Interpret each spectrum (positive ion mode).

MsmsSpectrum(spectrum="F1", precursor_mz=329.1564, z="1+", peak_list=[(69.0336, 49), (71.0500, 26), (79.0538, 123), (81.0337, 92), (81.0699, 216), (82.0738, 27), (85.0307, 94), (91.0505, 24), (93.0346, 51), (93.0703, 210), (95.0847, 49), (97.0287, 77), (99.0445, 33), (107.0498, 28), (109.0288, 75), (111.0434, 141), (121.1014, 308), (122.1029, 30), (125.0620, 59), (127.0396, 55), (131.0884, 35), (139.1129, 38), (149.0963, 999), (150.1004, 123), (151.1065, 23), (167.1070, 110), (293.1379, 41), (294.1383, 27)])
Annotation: Composition C16H25O7+; not identified further. Eluted at 7.8 min.
Peaks:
- 293.1379: C16H21O5+ loss of 2 H2O
- 167.1070: C10H15O2+
- 149.0963: C10H13O+
- 127.0396: C6H7O3+
- 121.1014: C9H13+
- 111.0434: C6H7O2+
- 109.0288: C6H5O2+
- 97.0287: C5H5O2+
- 95.0847: C7H11+
- 93.0703: C7H9+
- 93.0346: C6H5O+
- 81.0699: C6H9+
- 81.0337: C5H5O+
- 79.0538: C6H7+
- 69.0336: C4H5O+

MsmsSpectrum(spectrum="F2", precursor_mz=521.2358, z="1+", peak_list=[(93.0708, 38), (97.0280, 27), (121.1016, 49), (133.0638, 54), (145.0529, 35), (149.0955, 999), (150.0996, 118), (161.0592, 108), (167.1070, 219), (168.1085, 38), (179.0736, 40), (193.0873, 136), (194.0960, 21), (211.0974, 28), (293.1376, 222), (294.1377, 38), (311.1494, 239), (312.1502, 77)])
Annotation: Composition C27H37O10+; not identified further. This ion alone may not settle the call. Eluted at 7.8 min.
Peaks:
- 311.1494: C16H23O6+
- 293.1376: C16H21O5+
- 193.0873: C11H13O3+
- 167.1070: C10H15O2+
- 161.0592: C10H9O2+
- 149.0955: C10H13O+
- 133.0638: C9H9O+
- 121.1016: C9H13+

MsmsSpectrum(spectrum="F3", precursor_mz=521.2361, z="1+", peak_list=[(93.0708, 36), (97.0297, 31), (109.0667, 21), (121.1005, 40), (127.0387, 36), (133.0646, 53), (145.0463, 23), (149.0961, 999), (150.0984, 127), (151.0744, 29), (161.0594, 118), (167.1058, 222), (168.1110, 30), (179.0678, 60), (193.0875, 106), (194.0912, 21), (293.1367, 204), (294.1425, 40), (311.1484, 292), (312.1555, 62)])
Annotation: Composition C27H37O10+; not identified further. This ion alone may not settle the call. Eluted at 7.8 min.
Peaks:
- 311.1484: C16H23O6+
- 293.1367: C16H21O5+
- 193.0875: C11H13O3+
- 167.1058: C10H15O2+
- 161.0594: C10H9O2+
- 149.0961: C10H13O+
- 133.0646: C9H9O+

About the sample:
Sample origin: Myoporum platycarpum
MS platform: micrOTOF-Q II
Setting: widespread
Phylogenetic clade: ag
Material: leaf extract
Title: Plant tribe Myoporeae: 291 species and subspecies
